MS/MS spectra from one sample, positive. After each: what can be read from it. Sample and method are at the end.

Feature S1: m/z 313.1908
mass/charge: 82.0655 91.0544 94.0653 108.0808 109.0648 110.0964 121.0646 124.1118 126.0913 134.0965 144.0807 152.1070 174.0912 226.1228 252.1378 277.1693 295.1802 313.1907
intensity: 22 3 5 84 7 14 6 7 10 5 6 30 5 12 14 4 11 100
annotation: [C5H8N+] - [C6H8N+] [C7H10N+] [C7H9O+] [C7H12N+] [C8H9O+ loss of C11H16N2O] [C8H14N+ loss of C11H11NO2] [C7H12NO+ loss of C12H13NO] [C9H12N+ loss of C10H13NO2] [C10H10N+ loss of C9H15NO2] [C9H14NO+ loss of C10H11NO] [C11H12NO+ loss of C8H13NO] [C15H16NO+ loss of C4H9NO] [C17H18NO+ loss of C2H7NO] [C19H21N2+ loss of 2 H2O] [C19H23N2O+ loss of H2O] [C19H25N2O2+ (precursor)]
What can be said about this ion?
Composition C19H25N2O2+; not identified further. Likely class: Indoles and derivatives.

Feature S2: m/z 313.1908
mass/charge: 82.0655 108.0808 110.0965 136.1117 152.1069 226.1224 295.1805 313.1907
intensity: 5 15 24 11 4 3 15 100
annotation: [C5H8N+] [C7H10N+] [C7H12N+] [C9H14N+ loss of C10H11NO2] [C9H14NO+ loss of C10H11NO] [C15H16NO+ loss of C4H9NO] [C19H23N2O+ loss of H2O] [C19H25N2O2+ (precursor)]
Annotation?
Composition C19H25N2O2+; not identified further.

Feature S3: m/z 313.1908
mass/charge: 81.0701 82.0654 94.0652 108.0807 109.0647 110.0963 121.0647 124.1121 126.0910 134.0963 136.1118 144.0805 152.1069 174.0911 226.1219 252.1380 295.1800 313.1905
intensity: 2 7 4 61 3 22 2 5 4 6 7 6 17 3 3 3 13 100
annotation: - [C5H8N+] [C6H8N+] [C7H10N+] [C7H9O+] [C7H12N+] [C8H9O+ loss of C11H16N2O] [C8H14N+ loss of C11H11NO2] [C7H12NO+ loss of C12H13NO] [C9H12N+ loss of C10H13NO2] [C9H14N+ loss of C10H11NO2] [C10H10N+ loss of C9H15NO2] [C9H14NO+ loss of C10H11NO] [C11H12NO+ loss of C8H13NO] [C15H16NO+ loss of C4H9NO] [C17H18NO+ loss of C2H7NO] [C19H23N2O+ loss of H2O] [C19H25N2O2+ (precursor)]
What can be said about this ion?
Composition C19H25N2O2+; not identified further.

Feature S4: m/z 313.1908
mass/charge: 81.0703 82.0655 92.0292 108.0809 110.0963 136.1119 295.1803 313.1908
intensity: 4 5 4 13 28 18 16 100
annotation: [C6H9+] [C5H8N+] - [C7H10N+] [C7H12N+] [C9H14N+ loss of C10H11NO2] [C19H23N2O+ loss of H2O] [C19H25N2O2+ (precursor)]
Identity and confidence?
Composition C19H25N2O2+; not identified further.

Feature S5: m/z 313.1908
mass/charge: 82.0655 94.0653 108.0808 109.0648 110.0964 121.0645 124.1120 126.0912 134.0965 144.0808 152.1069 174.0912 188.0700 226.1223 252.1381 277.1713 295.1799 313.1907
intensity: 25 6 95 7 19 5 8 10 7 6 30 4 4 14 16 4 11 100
annotation: [C5H8N+] [C6H8N+] [C7H10N+] [C7H9O+] [C7H12N+] [C8H9O+ loss of C11H16N2O] [C8H14N+ loss of C11H11NO2] [C7H12NO+ loss of C12H13NO] [C9H12N+ loss of C10H13NO2] [C10H10N+ loss of C9H15NO2] [C9H14NO+ loss of C10H11NO] [C11H12NO+ loss of C8H13NO] - [C15H16NO+ loss of C4H9NO] [C17H18NO+ loss of C2H7NO] - [C19H23N2O+ loss of H2O] [C19H25N2O2+ (precursor)]
Annotation?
Composition C19H25N2O2+; not identified further.

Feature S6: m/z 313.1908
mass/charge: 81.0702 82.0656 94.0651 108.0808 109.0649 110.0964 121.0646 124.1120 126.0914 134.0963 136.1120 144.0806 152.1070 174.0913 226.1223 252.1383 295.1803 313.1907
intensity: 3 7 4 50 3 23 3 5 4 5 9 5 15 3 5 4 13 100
annotation: [C6H9+] [C5H8N+] [C6H8N+] [C7H10N+] [C7H9O+] [C7H12N+] [C8H9O+ loss of C11H16N2O] [C8H14N+ loss of C11H11NO2] [C7H12NO+ loss of C12H13NO] [C9H12N+ loss of C10H13NO2] [C9H14N+ loss of C10H11NO2] [C10H10N+ loss of C9H15NO2] [C9H14NO+ loss of C10H11NO] [C11H12NO+ loss of C8H13NO] [C15H16NO+ loss of C4H9NO] [C17H18NO+ loss of C2H7NO] [C19H23N2O+ loss of H2O] [C19H25N2O2+ (precursor)]
Best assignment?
Composition C19H25N2O2+; not identified further.

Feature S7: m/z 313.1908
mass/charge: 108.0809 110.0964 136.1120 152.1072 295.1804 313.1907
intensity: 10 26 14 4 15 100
annotation: [C7H10N+] [C7H12N+] [C9H14N+ loss of C10H11NO2] [C9H14NO+ loss of C10H11NO] [C19H23N2O+ loss of H2O] [C19H25N2O2+ (precursor)]
Best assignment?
Composition C19H25N2O2+; not identified further.

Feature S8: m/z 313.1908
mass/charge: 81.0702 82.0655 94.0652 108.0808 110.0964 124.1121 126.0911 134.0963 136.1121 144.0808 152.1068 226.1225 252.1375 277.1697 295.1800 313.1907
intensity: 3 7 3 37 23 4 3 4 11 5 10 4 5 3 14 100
annotation: [C6H9+] [C5H8N+] [C6H8N+] [C7H10N+] [C7H12N+] [C8H14N+ loss of C11H11NO2] [C7H12NO+ loss of C12H13NO] [C9H12N+ loss of C10H13NO2] [C9H14N+ loss of C10H11NO2] [C10H10N+ loss of C9H15NO2] [C9H14NO+ loss of C10H11NO] [C15H16NO+ loss of C4H9NO] [C17H18NO+ loss of C2H7NO] [C19H21N2+ loss of 2 H2O] [C19H23N2O+ loss of H2O] [C19H25N2O2+ (precursor)]
Annotation?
Composition C19H25N2O2+; not identified further.

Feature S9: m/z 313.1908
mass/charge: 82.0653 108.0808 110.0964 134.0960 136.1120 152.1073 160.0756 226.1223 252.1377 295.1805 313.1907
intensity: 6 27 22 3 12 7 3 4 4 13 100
annotation: [C5H8N+] [C7H10N+] [C7H12N+] [C9H12N+ loss of C10H13NO2] [C9H14N+ loss of C10H11NO2] [C9H14NO+ loss of C10H11NO] [C10H10NO+ loss of C9H15NO] [C15H16NO+ loss of C4H9NO] [C17H18NO+ loss of C2H7NO] [C19H23N2O+ loss of H2O] [C19H25N2O2+ (precursor)]
What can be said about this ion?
Composition C19H25N2O2+; not identified further.

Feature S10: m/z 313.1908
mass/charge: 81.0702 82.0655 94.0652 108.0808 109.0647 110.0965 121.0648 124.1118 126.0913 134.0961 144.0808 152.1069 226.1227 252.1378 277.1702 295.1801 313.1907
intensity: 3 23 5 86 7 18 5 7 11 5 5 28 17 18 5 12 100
annotation: - [C5H8N+] [C6H8N+] [C7H10N+] [C7H9O+] [C7H12N+] [C8H9O+ loss of C11H16N2O] [C8H14N+ loss of C11H11NO2] [C7H12NO+ loss of C12H13NO] [C9H12N+ loss of C10H13NO2] [C10H10N+ loss of C9H15NO2] [C9H14NO+ loss of C10H11NO] [C15H16NO+ loss of C4H9NO] [C17H18NO+ loss of C2H7NO] [C19H21N2+ loss of 2 H2O] [C19H23N2O+ loss of H2O] [C19H25N2O2+ (precursor)]
What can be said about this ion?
Composition C19H25N2O2+; not identified further.

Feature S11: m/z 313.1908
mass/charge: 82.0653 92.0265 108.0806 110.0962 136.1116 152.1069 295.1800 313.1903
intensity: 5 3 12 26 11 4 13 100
annotation: [C5H8N+] [C6H4O+•] [C7H10N+] [C7H12N+] [C9H14N+ loss of C10H11NO2] [C9H14NO+ loss of C10H11NO] [C19H23N2O+ loss of H2O] [C19H25N2O2+ (precursor)]
What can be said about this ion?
Composition C19H25N2O2+; not identified further.

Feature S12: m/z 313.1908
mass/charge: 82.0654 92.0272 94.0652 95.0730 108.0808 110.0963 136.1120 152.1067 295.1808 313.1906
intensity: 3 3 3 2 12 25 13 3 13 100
annotation: [C5H8N+] - [C6H8N+] - [C7H10N+] [C7H12N+] [C9H14N+ loss of C10H11NO2] [C9H14NO+ loss of C10H11NO] [C19H23N2O+ loss of H2O] [C19H25N2O2+ (precursor)]
What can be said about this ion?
Composition C19H25N2O2+; not identified further.

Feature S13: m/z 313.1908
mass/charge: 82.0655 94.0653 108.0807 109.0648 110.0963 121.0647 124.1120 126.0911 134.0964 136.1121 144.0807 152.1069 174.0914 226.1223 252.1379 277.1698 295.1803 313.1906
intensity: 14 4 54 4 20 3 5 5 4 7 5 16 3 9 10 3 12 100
annotation: [C5H8N+] [C6H8N+] [C7H10N+] [C7H9O+] [C7H12N+] [C8H9O+ loss of C11H16N2O] [C8H14N+ loss of C11H11NO2] [C7H12NO+ loss of C12H13NO] [C9H12N+ loss of C10H13NO2] [C9H14N+ loss of C10H11NO2] [C10H10N+ loss of C9H15NO2] [C9H14NO+ loss of C10H11NO] [C11H12NO+ loss of C8H13NO] [C15H16NO+ loss of C4H9NO] [C17H18NO+ loss of C2H7NO] [C19H21N2+ loss of 2 H2O] [C19H23N2O+ loss of H2O] [C19H25N2O2+ (precursor)]
Which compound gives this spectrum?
Composition C19H25N2O2+; not identified further.

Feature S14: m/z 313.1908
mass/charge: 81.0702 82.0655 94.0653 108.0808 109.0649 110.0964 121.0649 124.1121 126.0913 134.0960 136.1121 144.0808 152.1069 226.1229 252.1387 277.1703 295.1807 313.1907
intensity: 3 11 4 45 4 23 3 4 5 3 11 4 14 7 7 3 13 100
annotation: [C6H9+] [C5H8N+] [C6H8N+] [C7H10N+] [C7H9O+] [C7H12N+] [C8H9O+ loss of C11H16N2O] [C8H14N+ loss of C11H11NO2] [C7H12NO+ loss of C12H13NO] [C9H12N+ loss of C10H13NO2] [C9H14N+ loss of C10H11NO2] [C10H10N+ loss of C9H15NO2] [C9H14NO+ loss of C10H11NO] [C15H16NO+ loss of C4H9NO] [C17H18NO+ loss of C2H7NO] [C19H21N2+ loss of 2 H2O] [C19H23N2O+ loss of H2O] [C19H25N2O2+ (precursor)]
Annotation?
Composition C19H25N2O2+; not identified further.

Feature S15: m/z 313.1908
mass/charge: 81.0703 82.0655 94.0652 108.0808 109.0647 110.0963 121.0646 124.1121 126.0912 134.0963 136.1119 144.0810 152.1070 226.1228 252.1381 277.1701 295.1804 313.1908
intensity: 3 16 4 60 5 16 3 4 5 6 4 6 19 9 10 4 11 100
annotation: [C6H9+] [C5H8N+] [C6H8N+] [C7H10N+] [C7H9O+] [C7H12N+] [C8H9O+ loss of C11H16N2O] [C8H14N+ loss of C11H11NO2] [C7H12NO+ loss of C12H13NO] [C9H12N+ loss of C10H13NO2] [C9H14N+ loss of C10H11NO2] [C10H10N+ loss of C9H15NO2] [C9H14NO+ loss of C10H11NO] [C15H16NO+ loss of C4H9NO] [C17H18NO+ loss of C2H7NO] [C19H21N2+ loss of 2 H2O] [C19H23N2O+ loss of H2O] [C19H25N2O2+ (precursor)]
Annotation?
Composition C19H25N2O2+; not identified further.

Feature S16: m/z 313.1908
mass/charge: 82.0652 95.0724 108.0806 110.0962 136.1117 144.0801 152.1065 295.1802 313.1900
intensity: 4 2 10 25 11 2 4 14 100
annotation: [C5H8N+] - [C7H10N+] [C7H12N+] [C9H14N+ loss of C10H11NO2] [C10H10N+ loss of C9H15NO2] [C9H14NO+ loss of C10H11NO] [C19H23N2O+ loss of H2O] [C19H25N2O2+ (precursor)]
Best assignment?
Composition C19H25N2O2+; not identified further.

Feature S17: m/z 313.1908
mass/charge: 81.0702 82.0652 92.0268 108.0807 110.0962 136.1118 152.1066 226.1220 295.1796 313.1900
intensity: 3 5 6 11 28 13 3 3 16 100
annotation: [C6H9+] [C5H8N+] - [C7H10N+] [C7H12N+] [C9H14N+ loss of C10H11NO2] [C9H14NO+ loss of C10H11NO] [C15H16NO+ loss of C4H9NO] [C19H23N2O+ loss of H2O] [C19H25N2O2+ (precursor)]
What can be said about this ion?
Composition C19H25N2O2+; not identified further.

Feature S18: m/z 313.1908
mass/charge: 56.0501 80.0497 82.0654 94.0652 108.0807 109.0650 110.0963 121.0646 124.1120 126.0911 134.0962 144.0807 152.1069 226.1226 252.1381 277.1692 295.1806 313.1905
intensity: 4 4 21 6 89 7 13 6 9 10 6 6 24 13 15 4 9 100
annotation: [C3H6N+] [C5H6N+] [C5H8N+] [C6H8N+] [C7H10N+] [C7H9O+] [C7H12N+] [C8H9O+ loss of C11H16N2O] [C8H14N+ loss of C11H11NO2] [C7H12NO+ loss of C12H13NO] [C9H12N+ loss of C10H13NO2] [C10H10N+ loss of C9H15NO2] [C9H14NO+ loss of C10H11NO] [C15H16NO+ loss of C4H9NO] [C17H18NO+ loss of C2H7NO] [C19H21N2+ loss of 2 H2O] [C19H23N2O+ loss of H2O] [C19H25N2O2+ (precursor)]
What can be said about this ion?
Composition C19H25N2O2+; not identified further.

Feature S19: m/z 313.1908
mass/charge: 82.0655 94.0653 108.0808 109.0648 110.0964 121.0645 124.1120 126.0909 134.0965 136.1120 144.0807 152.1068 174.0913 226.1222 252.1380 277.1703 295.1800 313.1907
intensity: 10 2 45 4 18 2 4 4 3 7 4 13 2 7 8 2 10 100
annotation: [C5H8N+] [C6H8N+] [C7H10N+] [C7H9O+] [C7H12N+] [C8H9O+ loss of C11H16N2O] [C8H14N+ loss of C11H11NO2] [C7H12NO+ loss of C12H13NO] [C9H12N+ loss of C10H13NO2] [C9H14N+ loss of C10H11NO2] [C10H10N+ loss of C9H15NO2] [C9H14NO+ loss of C10H11NO] [C11H12NO+ loss of C8H13NO] [C15H16NO+ loss of C4H9NO] [C17H18NO+ loss of C2H7NO] [C19H21N2+ loss of 2 H2O] [C19H23N2O+ loss of H2O] [C19H25N2O2+ (precursor)]
What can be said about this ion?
Composition C19H25N2O2+; not identified further.

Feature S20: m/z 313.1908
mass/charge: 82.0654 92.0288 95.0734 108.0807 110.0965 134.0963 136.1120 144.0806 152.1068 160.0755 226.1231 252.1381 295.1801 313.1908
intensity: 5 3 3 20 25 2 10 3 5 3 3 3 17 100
annotation: [C5H8N+] - - [C7H10N+] [C7H12N+] [C9H12N+ loss of C10H13NO2] [C9H14N+ loss of C10H11NO2] [C10H10N+ loss of C9H15NO2] [C9H14NO+ loss of C10H11NO] [C10H10NO+ loss of C9H15NO] [C15H16NO+ loss of C4H9NO] [C17H18NO+ loss of C2H7NO] [C19H23N2O+ loss of H2O] [C19H25N2O2+ (precursor)]
What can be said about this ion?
Composition C19H25N2O2+; not identified further.
